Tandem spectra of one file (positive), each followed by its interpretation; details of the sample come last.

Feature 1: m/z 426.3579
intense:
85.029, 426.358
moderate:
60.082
The ion is C25H48NO4+. Likely class: Fatty Acyls. Retention time: 4.0 min.
Assigned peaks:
60.082: C3H10N+
85.029: C4H5O2+
426.358: C25H48NO4+ precursor

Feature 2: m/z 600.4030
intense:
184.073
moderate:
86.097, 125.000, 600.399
Level 3: LPC 24:4 | C32H58NO7P | [M+H]+. Retention time: 4.6 min.
Assigned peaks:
86.097: C5H12N+
125.000: C2H6O4P+
184.073: C5H15NO4P+
600.399: C32H59NO7P+ precursor

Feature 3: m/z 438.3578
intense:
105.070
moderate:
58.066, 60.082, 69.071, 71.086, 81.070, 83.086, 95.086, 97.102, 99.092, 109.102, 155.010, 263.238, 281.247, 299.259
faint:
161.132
Ion C26H48NO4+, likely [M+NH4]+ of C26H44O4; structure open. Retention time: 4.8 min.
Assigned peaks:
69.071: C5H9+
71.086: C5H11+
81.070: C6H9+
83.086: C6H11+
95.086: C7H11+
97.102: C7H13+
105.070: C8H9+
109.102: C8H13+
161.132: C12H17+
263.238: C18H31O+ (loss of C8H17NO3)
299.259: C18H35O3+ (loss of C8H13NO)

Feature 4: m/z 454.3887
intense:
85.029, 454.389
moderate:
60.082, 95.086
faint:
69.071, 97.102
The ion is C27H52NO4+. Likely class: Fatty Acyls. Retention time: 5.0 min.
Assigned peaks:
60.082: C3H10N+
69.071: C5H9+
85.029: C4H5O2+
95.086: C7H11+
97.102: C7H13+
454.389: C27H52NO4+ precursor

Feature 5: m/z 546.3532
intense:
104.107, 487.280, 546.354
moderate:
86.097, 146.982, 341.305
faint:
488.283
The ion is C26H54NNaO7P+. Likely class: Glycerophospholipids. Retention time: 5.1 min.
Assigned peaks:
86.097: C5H12N+
104.107: C5H14NO+
146.982: C2H5NaO4P+
546.354: C26H54NNaO7P+ precursor

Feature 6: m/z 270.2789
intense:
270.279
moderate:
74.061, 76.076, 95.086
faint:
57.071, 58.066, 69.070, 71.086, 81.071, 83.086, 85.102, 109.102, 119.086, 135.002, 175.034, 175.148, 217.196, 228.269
The ion is C17H36NO+. Retention time: 5.6 min.
Assigned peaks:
57.071: C4H9+
58.066: C3H8N+
69.070: C5H9+
71.086: C5H11+ (loss of C12H25NO)
74.061: C3H8NO+ (loss of C14H28)
76.076: C3H10NO+ (loss of C14H26)
81.071: C6H9+ (loss of C11H27NO)
83.086: C6H11+ (loss of C11H25NO)
85.102: C6H13+ (loss of C11H23NO)
95.086: C7H11+ (loss of C10H25NO)
109.102: C8H13+ (loss of C9H23NO)
228.269: C15H34N+ (loss of C2H2O)
270.279: C17H36NO+ precursor

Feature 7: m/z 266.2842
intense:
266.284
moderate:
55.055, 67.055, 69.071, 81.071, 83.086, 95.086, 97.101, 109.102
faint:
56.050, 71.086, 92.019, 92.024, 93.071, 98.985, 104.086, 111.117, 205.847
The ion is C18H36N+. Retention time: 5.6 min.
Assigned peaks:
55.055: C4H7+
56.050: C3H6N+
67.055: C5H7+ (loss of C13H29N)
69.071: C5H9+ (loss of C13H27N)
71.086: C5H11+ (loss of C13H25N)
81.071: C6H9+ (loss of C12H27N)
83.086: C6H11+ (loss of C12H25N)
93.071: C7H9+ (loss of C11H27N)
95.086: C7H11+ (loss of C11H25N)
97.101: C7H13+ (loss of C11H23N)
109.102: C8H13+ (loss of C10H23N)
111.117: C8H15+ (loss of C10H21N)
266.284: C18H36N+ precursor

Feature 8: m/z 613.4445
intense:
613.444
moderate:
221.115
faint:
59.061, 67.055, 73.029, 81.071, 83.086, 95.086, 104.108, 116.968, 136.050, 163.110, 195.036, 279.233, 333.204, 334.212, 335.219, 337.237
The ion is C36H62NaO6+. This ion alone may not settle the call. Retention time: 5.7 min.
Assigned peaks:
67.055: C5H7+
73.029: C3H5O2+
81.071: C6H9+
83.086: C6H11+
95.086: C7H11+
163.110: C9H16NaO+
221.115: C11H18NaO3+
279.233: C18H31O2+
333.204: C18H30NaO4+
337.237: C18H34NaO4+
613.444: C36H62NaO6+ precursor

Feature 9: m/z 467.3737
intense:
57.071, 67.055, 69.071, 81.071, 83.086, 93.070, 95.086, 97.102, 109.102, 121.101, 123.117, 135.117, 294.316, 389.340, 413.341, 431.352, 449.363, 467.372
The ion is C28H51O5+. Retention time: 5.7 min.
Assigned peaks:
57.071: C4H9+
67.055: C5H7+
69.071: C5H9+
81.071: C6H9+
83.086: C6H11+
93.070: C7H9+
95.086: C7H11+
97.102: C7H13+
109.102: C8H13+
121.101: C9H13+
123.117: C9H15+
135.117: C10H15+
431.352: C28H47O3+ (loss of 2 H2O)
467.372: C28H51O5+ precursor

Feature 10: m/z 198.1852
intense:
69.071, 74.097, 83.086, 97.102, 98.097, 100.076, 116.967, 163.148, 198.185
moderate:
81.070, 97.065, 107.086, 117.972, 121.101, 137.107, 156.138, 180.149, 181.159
The ion is C12H24NO+. Retention time: 5.7 min.
Assigned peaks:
69.071: C5H9+ (loss of C7H15NO)
74.097: C4H12N+ (loss of C8H12O)
81.070: C6H9+ (loss of C6H15NO)
83.086: C6H11+ (loss of C6H13NO)
97.065: C6H9O+ (loss of C6H15N)
97.102: C7H13+ (loss of C5H11NO)
98.097: C6H12N+ (loss of C6H12O)
100.076: C5H10NO+ (loss of C7H14)
107.086: C8H11+ (loss of C4H13NO)
121.101: C9H13+ (loss of C3H11NO)
156.138: C9H18NO+ (loss of C3H6)
163.148: C12H19+ (loss of H2O + NH3)
181.159: C12H21O+ (loss of NH3)
198.185: C12H24NO+ precursor

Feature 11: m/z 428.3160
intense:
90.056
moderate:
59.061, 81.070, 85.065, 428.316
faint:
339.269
The ion is C27H42NO3+. Likely class: Steroids and steroid derivatives. Retention time: 5.8 min.
Assigned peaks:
81.070: C6H9+
85.065: C5H9O+
90.056: C3H8NO2+
339.269: C24H35O+ (loss of C3H7NO2)
428.316: C27H42NO3+ precursor
Structure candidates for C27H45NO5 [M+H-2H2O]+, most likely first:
Ala-HDCA, CC(NC(=O)CCC(C)C1CCC2C3CC(O)C4CC(O)CCC4(C)C3CCC12C)C(=O)O (in silico): 12%
COC1CCC2(C)C(C1)CC(O)C1C2CCC2(C)C(C(C)CCC(=O)NCC(=O)O)CCC12: 10%
COC1CC2CC(O)CCC2(C)C2CCC3(C)C(C(C)CCC(=O)NCC(=O)O)CCC3C12: 4%
not listed: 74%

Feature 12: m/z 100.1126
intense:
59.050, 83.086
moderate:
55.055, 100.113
The ion is C6H14N+. Retention time: 6.0 min.
Assigned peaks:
55.055: C4H7+ (loss of C2H7N)
83.086: C6H11+ (loss of NH3)
100.113: C6H14N+ precursor

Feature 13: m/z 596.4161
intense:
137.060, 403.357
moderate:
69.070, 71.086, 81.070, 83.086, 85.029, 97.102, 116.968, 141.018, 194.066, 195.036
Ion C33H58NO8+, likely [M+NH4]+ of C33H54O8; structure open. Retention time: 6.5 min.
Assigned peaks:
69.070: C5H9+
71.086: C5H11+
81.070: C6H9+
83.086: C6H11+
85.029: C4H5O2+
97.102: C7H13+
137.060: C8H9O2+
141.018: C6H5O4+
194.066: C6H12NO6+

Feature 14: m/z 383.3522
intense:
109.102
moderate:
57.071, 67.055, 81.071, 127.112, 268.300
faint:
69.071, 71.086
Ion C24H47O3+, likely [M+H]+ of C24H46O3; structure open. Likely class: Fatty Acyls. Retention time: 6.6 min.
Assigned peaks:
57.071: C4H9+
67.055: C5H7+
69.071: C5H9+
71.086: C5H11+
81.071: C6H9+
109.102: C8H13+
127.112: C8H15O+

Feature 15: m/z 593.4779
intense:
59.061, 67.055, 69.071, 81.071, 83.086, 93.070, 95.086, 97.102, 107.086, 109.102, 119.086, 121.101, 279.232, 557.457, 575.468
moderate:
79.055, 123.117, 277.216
Tentative composition C36H65O6+. Retention time: 6.8 min.
Assigned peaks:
67.055: C5H7+
69.071: C5H9+
79.055: C6H7+
81.071: C6H9+
83.086: C6H11+
93.070: C7H9+
95.086: C7H11+
97.102: C7H13+
107.086: C8H11+
109.102: C8H13+
119.086: C9H11+
121.101: C9H13+
123.117: C9H15+
557.457: C36H61O4+ (loss of 2 H2O)
575.468: C36H63O5+ (loss of H2O)

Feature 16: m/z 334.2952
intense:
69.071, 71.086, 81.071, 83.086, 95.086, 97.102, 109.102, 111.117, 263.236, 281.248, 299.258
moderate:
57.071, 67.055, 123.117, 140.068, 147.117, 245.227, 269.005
[M+NH4]+ of C18H36O4: 9,10-Dihydroxystearic acid, CCCCCCCCC(O)C(O)CCCCCCCC(=O)O, or an isomer much like it. Likely class: Fatty Acyls. Retention time: 6.8 min.
Assigned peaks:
57.071: C4H9+
67.055: C5H7+
69.071: C5H9+
71.086: C5H11+
81.071: C6H9+
83.086: C6H11+
95.086: C7H11+
97.102: C7H13+
109.102: C8H13+
111.117: C8H15+
123.117: C9H15+
147.117: C11H15+ (loss of C7H25NO4)
245.227: C18H29+ (loss of H11NO4)
281.248: C18H33O2+ (loss of 2 H2O + NH3)
Structure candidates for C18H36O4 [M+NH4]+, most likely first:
6,7-dihydroxyoctadecanoic acid, CCCCCCCCCCCC(O)C(O)CCCCC(=O)O: 7%
9,10-Dihydroxystearic acid, CCCCCCCCC(O)C(O)CCCCCCCC(=O)O: 4%
7,8-dihydroxy stearic acid, CCCCCCCCCCC(O)C(O)CCCCCC(=O)O: 3%
8,9-dihydroxyoctadecanoic acid, CCCCCCCCCC(O)C(O)CCCCCCC(=O)O: 3%
not listed: 83%

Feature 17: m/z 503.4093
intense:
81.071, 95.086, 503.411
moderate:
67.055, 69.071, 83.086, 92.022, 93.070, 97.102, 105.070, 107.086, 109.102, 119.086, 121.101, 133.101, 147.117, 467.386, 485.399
The ion is C32H55O4+. Retention time: 7.0 min.
Assigned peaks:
67.055: C5H7+
69.071: C5H9+
81.071: C6H9+
83.086: C6H11+
93.070: C7H9+
95.086: C7H11+
97.102: C7H13+
105.070: C8H9+
107.086: C8H11+
109.102: C8H13+
119.086: C9H11+
121.101: C9H13+
133.101: C10H13+
147.117: C11H15+
485.399: C32H53O3+ (loss of H2O)
503.411: C32H55O4+ precursor

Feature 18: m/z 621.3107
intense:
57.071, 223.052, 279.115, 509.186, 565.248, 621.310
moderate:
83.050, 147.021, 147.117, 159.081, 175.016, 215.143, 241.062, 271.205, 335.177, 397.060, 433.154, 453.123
Ion C33H51O7P2+, likely [M+H]+ of C33H50O7P2; structure open. Likely class: Benzene and substituted derivatives. Retention time: 7.1 min.
Assigned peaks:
57.071: C4H9+
83.050: C5H7O+
147.021: C5H8O3P+
147.117: C11H15+
159.081: C11H11O+
175.016: C6H8O4P+
215.143: C15H19O+
223.052: C11H12O3P+
335.177: C12H33O6P2+
509.186: C25H35O7P2+ (loss of C8H16)
621.310: C33H51O7P2+ precursor
Structure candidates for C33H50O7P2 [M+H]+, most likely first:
CC(C)(C)c1ccc(OP2OCC3(CO2)COP(=O)(Oc2ccc(C(C)(C)C)cc2C(C)(C)C)OC3)c(C(C)(C)C)c1: 30%
CC(C)(C)c1ccc(OP2(=O)OCC3(CO2)COP(=O)(c2ccc(C(C)(C)C)cc2C(C)(C)C)OC3)c(C(C)(C)C)c1 (in silico): 3%
not listed: 67%

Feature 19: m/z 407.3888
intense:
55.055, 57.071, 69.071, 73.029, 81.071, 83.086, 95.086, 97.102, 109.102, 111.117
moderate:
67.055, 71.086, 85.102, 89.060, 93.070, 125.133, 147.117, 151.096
Level 3: related to FA 22:1, with +C5H8 (+68.0626 Da). So [M+H]+ of C27H50O2. The formula is firmer than the structure. Retention time: 7.3 min.
Assigned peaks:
55.055: C4H7+
57.071: C4H9+
67.055: C5H7+
69.071: C5H9+
71.086: C5H11+
81.071: C6H9+
83.086: C6H11+
85.102: C6H13+
93.070: C7H9+
95.086: C7H11+
97.102: C7H13+
109.102: C8H13+
111.117: C8H15+
125.133: C9H17+
147.117: C11H15+

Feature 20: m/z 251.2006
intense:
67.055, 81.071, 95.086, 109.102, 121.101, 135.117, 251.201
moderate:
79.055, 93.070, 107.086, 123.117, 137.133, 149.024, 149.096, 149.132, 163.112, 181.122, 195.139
The ion is C16H27O2+. Likely class: Fatty Acyls. Retention time: 7.4 min.
Assigned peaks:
67.055: C5H7+ (loss of C11H20O2)
79.055: C6H7+ (loss of C10H20O2)
81.071: C6H9+ (loss of C10H18O2)
93.070: C7H9+ (loss of C9H18O2)
95.086: C7H11+ (loss of C9H16O2)
107.086: C8H11+ (loss of C8H16O2)
109.102: C8H13+ (loss of C8H14O2)
121.101: C9H13+ (loss of C7H14O2)
123.117: C9H15+ (loss of C7H12O2)
135.117: C10H15+ (loss of C6H12O2)
137.133: C10H17+ (loss of C6H10O2)
149.096: C10H13O+ (loss of C6H14O)
149.132: C11H17+ (loss of C5H10O2)
163.112: C11H15O+ (loss of C5H12O)
181.122: C11H17O2+ (loss of C5H10)
195.139: C12H19O2+ (loss of C4H8)
251.201: C16H27O2+ precursor

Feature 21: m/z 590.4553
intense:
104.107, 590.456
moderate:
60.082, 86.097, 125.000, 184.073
The ion is C32H65NO6P+. Likely class: Glycerophospholipids. Retention time: 7.5 min.
Assigned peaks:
60.082: C3H10N+
86.097: C5H12N+
104.107: C5H14NO+
125.000: C2H6O4P+
184.073: C5H15NO4P+
590.456: C32H65NO6P+ precursor

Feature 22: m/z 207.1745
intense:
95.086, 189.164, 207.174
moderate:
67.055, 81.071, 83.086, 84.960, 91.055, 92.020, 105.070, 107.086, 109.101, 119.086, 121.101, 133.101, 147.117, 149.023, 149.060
The ion is C14H23O+. Retention time: 7.7 min.
Assigned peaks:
67.055: C5H7+ (loss of C9H16O)
81.071: C6H9+ (loss of C8H14O)
83.086: C6H11+ (loss of C8H12O)
91.055: C7H7+ (loss of C7H16O)
95.086: C7H11+ (loss of C7H12O)
105.070: C8H9+ (loss of C6H14O)
107.086: C8H11+ (loss of C6H12O)
109.101: C8H13+ (loss of C6H10O)
119.086: C9H11+ (loss of C5H12O)
121.101: C9H13+ (loss of C5H10O)
133.101: C10H13+ (loss of C4H10O)
147.117: C11H15+ (loss of C3H8O)
189.164: C14H21+ (loss of H2O)
207.174: C14H23O+ precursor

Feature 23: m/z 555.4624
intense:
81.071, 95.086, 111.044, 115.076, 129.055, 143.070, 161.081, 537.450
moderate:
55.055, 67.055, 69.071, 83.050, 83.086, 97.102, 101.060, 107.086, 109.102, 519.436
Best formula C33H62O6 as [M+H]+; not identified further. Retention time: 7.9 min.
Assigned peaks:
55.055: C4H7+
67.055: C5H7+
69.071: C5H9+
81.071: C6H9+
83.050: C5H7O+
83.086: C6H11+
95.086: C7H11+
97.102: C7H13+
101.060: C5H9O2+
107.086: C8H11+
109.102: C8H13+
111.044: C6H7O2+
115.076: C6H11O2+
129.055: C6H9O3+
143.070: C7H11O3+
161.081: C7H13O4+

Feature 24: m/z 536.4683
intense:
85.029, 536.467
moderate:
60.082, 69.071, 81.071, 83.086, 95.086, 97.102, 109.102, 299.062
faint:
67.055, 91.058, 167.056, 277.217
The ion is C33H62NO4+. Likely class: Fatty Acyls. Retention time: 8.2 min.
Assigned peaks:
60.082: C3H10N+
67.055: C5H7+
69.071: C5H9+
81.071: C6H9+
83.086: C6H11+
85.029: C4H5O2+
95.086: C7H11+
97.102: C7H13+
109.102: C8H13+
277.217: C18H29O2+
536.467: C33H62NO4+ precursor

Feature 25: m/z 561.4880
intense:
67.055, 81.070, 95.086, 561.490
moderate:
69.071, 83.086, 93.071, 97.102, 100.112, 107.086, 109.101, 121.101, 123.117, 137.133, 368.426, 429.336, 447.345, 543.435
The ion is C36H65O4+. Retention time: 8.6 min.
Assigned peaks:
67.055: C5H7+
69.071: C5H9+
81.070: C6H9+
83.086: C6H11+
93.071: C7H9+
95.086: C7H11+
97.102: C7H13+
107.086: C8H11+
109.101: C8H13+
121.101: C9H13+
123.117: C9H15+
137.133: C10H17+
561.490: C36H65O4+ precursor

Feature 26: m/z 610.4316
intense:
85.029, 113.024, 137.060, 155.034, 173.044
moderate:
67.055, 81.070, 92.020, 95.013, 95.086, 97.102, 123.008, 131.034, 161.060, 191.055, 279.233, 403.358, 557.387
Ion C34H60NO8+, likely [M+NH4]+ of C34H56O8; structure open. Retention time: 8.7 min.
Assigned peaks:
67.055: C5H7+
81.070: C6H9+
85.029: C4H5O2+
95.013: C5H3O2+
95.086: C7H11+
97.102: C7H13+
113.024: C5H5O3+
131.034: C5H7O4+
137.060: C8H9O2+
155.034: C7H7O4+
161.060: C10H9O2+
173.044: C7H9O5+
191.055: C7H11O6+
279.233: C18H31O2+
403.358: C27H47O2+
557.387: C34H53O6+ (loss of 2 H2O + NH3)

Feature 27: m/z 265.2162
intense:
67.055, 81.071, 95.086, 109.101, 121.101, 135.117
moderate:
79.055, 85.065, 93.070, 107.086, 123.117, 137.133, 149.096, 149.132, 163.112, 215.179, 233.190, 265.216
The ion is C17H29O2+. Likely class: Fatty Acyls. Retention time: 8.8 min.
Assigned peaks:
67.055: C5H7+ (loss of C12H22O2)
79.055: C6H7+ (loss of C11H22O2)
81.071: C6H9+ (loss of C11H20O2)
85.065: C5H9O+ (loss of C12H20O)
93.070: C7H9+ (loss of C10H20O2)
95.086: C7H11+ (loss of C10H18O2)
107.086: C8H11+ (loss of C9H18O2)
109.101: C8H13+ (loss of C9H16O2)
121.101: C9H13+ (loss of C8H16O2)
123.117: C9H15+ (loss of C8H14O2)
135.117: C10H15+ (loss of C7H14O2)
137.133: C10H17+ (loss of C7H12O2)
149.096: C10H13O+ (loss of C7H16O)
163.112: C11H15O+ (loss of C6H14O)
215.179: C16H23+ (loss of CH6O2)
233.190: C16H25O+ (loss of CH4O)
265.216: C17H29O2+ precursor

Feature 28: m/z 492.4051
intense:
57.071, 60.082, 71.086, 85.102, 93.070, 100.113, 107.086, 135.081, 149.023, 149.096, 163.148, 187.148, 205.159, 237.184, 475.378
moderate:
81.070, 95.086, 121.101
The ion is C30H54NO4+. Retention time: 9.2 min.
Assigned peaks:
57.071: C4H9+
71.086: C5H11+
81.070: C6H9+
85.102: C6H13+
93.070: C7H9+
95.086: C7H11+
107.086: C8H11+
121.101: C9H13+
135.081: C9H11O+
149.096: C10H13O+
163.148: C12H19+
187.148: C14H19+
205.159: C14H21O+

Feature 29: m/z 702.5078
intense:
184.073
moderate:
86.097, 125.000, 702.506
Lipid: PC 30:2 (C38H72NO8P, [M+H]+). Retention time: 9.3 min.
Assigned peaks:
86.097: C5H12N+
125.000: C2H6O4P+
184.073: C5H15NO4P+
702.506: C38H73NO8P+ precursor

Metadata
Organism: Homo sapiens
Instrument: Q-Exactive MS
Study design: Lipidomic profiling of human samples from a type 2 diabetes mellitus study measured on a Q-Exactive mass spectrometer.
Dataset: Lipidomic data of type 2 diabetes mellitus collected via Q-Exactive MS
